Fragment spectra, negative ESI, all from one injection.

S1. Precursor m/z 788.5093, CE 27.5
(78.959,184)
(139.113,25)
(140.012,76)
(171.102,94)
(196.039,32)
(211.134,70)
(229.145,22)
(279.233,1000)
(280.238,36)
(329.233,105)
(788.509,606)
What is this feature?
Unassigned.

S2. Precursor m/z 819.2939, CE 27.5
(57.035,183) [C3H5O-]
(59.014,627) [C2H3O2-]
(71.014,115) [C3H3O2-]
(85.030,35)
(89.024,131) [C3H5O3-]
(97.030,45) [C5H5O2-]
(99.045,103) [C5H7O2-]
(101.024,124) [C4H5O3-]
(113.024,62) [C5H5O3-]
(119.035,54) [C4H7O4-]
(125.024,320) [C6H5O3-]
(163.113,395) [C11H15O-]
(305.070,20)
(329.088,20)
(387.166,1000) [C18H27O9-]
(388.170,50)
(431.121,97) [C18H23O12-]
What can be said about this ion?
The ion is C36H51O21-.

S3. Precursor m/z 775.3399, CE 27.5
(59.014,690) [C2H3O2-]
(71.014,130) [C3H3O2-]
(85.029,30)
(89.024,136) [C3H5O3-]
(101.024,96) [C4H5O3-]
(113.025,55) [C5H5O3-]
(119.035,63) [C4H7O4-]
(163.113,60) [C11H15O-]
(207.103,136) [C12H15O3-]
(387.166,1000) [C18H27O9-]
(388.171,33)
What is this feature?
The ion is C36H55O18-.

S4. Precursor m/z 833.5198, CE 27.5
(78.959,582) [O3P-]
(96.970,161) [H2O4P-]
(152.996,212) [C3H6O5P-]
(223.002,74) [C6H8O7P-]
(241.012,304) [C6H10O8P-]
(255.233,745) [C16H31O2-]
(256.236,30)
(259.022,27)
(279.233,638) [C18H31O2-]
(280.236,29)
(297.038,22)
(315.049,17)
(391.226,64)
(553.276,28)
(833.520,1000) [precursor]
Best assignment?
Lipid: PI 16:0_18:2 (C43H79O13P, [M-H]-). Double-bond positions are not determined.

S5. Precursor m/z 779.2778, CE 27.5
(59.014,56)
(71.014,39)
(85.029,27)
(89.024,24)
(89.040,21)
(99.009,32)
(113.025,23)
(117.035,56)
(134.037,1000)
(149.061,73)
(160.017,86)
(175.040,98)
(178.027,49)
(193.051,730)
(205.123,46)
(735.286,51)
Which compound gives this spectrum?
No annotation.

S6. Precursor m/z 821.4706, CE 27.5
(57.034,16) [C3H5O-]
(59.014,281) [C2H3O2-]
(71.014,232) [C3H3O2-]
(72.993,21) [C2HO3-]
(73.029,19) [C3H5O2-]
(75.009,148) [C2H3O3-]
(83.014,36) [C4H3O2-]
(85.029,158) [C4H5O2-]
(87.009,36) [C3H3O3-]
(89.024,158) [C3H5O3-]
(95.014,44) [C5H3O2-]
(99.009,154) [C4H3O3-]
(101.024,141) [C4H5O3-]
(113.024,147) [C5H5O3-]
(119.035,38) [C4H7O4-]
(157.014,25) [C6H5O5-]
(161.046,17) [C6H9O5-]
(821.470,1000) [precursor]
Annotation?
Likely formula C44H70O14 ([M-H]-, ion C44H69O14-).

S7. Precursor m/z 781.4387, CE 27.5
(57.034,18) [C3H5O-]
(59.014,327) [C2H3O2-]
(68.998,14) [C3HO2-]
(71.014,239) [C3H3O2-]
(72.993,12)
(73.029,12)
(75.009,150) [C2H3O3-]
(85.029,190) [C4H5O2-]
(87.009,17) [C3H3O3-]
(89.024,164) [C3H5O3-]
(95.013,24) [C5H3O2-]
(99.009,173) [C4H3O3-]
(101.024,53) [C4H5O3-]
(113.025,127) [C5H5O3-]
(131.034,24) [C5H7O4-]
(157.015,41) [C6H5O5-]
(278.174,12)
(781.439,1000) [precursor]
Which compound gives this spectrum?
Likely formula C41H66O14 ([M-H]-, ion C41H65O14-).

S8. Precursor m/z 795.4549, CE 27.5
(57.035,19) [C3H5O-]
(59.014,320) [C2H3O2-]
(71.014,248) [C3H3O2-]
(72.993,27) [C2HO3-]
(73.030,16) [C3H5O2-]
(75.009,152) [C2H3O3-]
(83.014,52) [C4H3O2-]
(85.029,180) [C4H5O2-]
(87.009,52) [C3H3O3-]
(89.025,159) [C3H5O3-]
(95.014,26) [C5H3O2-]
(99.009,130) [C4H3O3-]
(101.024,173) [C4H5O3-]
(113.025,158) [C5H5O3-]
(119.035,21) [C4H7O4-]
(157.014,19) [C6H5O5-]
(611.349,14)
(795.454,1000) [precursor]
Which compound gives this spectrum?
Likely formula C42H68O14 ([M-H]-, ion C42H67O14-). Class: Prenol lipids.

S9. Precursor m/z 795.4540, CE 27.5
(57.035,21) [C3H5O-]
(59.014,280) [C2H3O2-]
(71.014,202) [C3H3O2-]
(72.993,18) [C2HO3-]
(73.029,23) [C3H5O2-]
(75.009,125) [C2H3O3-]
(83.014,29) [C4H3O2-]
(85.029,159) [C4H5O2-]
(87.009,32) [C3H3O3-]
(89.024,136) [C3H5O3-]
(95.014,41) [C5H3O2-]
(99.009,138) [C4H3O3-]
(101.024,137) [C4H5O3-]
(113.024,137) [C5H5O3-]
(119.035,38) [C4H7O4-]
(139.004,16)
(157.014,18) [C6H5O5-]
(795.454,1000) [precursor]
Which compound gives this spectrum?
Likely formula C42H68O14 ([M-H]-, ion C42H67O14-). Class: Prenol lipids.

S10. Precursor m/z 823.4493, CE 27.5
(59.014,291) [C2H3O2-]
(71.014,228) [C3H3O2-]
(72.993,19) [C2HO3-]
(73.029,14) [C3H5O2-]
(75.009,142) [C2H3O3-]
(78.959,24)
(83.014,19) [C4H3O2-]
(85.029,156) [C4H5O2-]
(87.009,30) [C3H3O3-]
(89.025,141) [C3H5O3-]
(95.014,51) [C5H3O2-]
(99.009,180) [C4H3O3-]
(101.024,173) [C4H5O3-]
(113.025,140) [C5H5O3-]
(119.035,49) [C4H7O4-]
(161.045,15) [C6H9O5-]
(584.899,14)
(823.450,1000) [precursor]
What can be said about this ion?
Likely formula C43H68O15 ([M-H]-, ion C43H67O15-). Class: Steroids and steroid derivatives.

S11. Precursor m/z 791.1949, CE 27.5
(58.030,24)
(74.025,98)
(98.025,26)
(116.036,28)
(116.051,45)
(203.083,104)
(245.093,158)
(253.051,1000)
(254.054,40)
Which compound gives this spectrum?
Not annotated.

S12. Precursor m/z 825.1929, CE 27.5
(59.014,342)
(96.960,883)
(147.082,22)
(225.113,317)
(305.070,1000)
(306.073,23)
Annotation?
No annotation.

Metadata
Organism listed for the study: Glycine max
Mass spectrometer: Q Exactive
Project: Reference metabolome of Glycine max, several tissues, redundant spectra removed
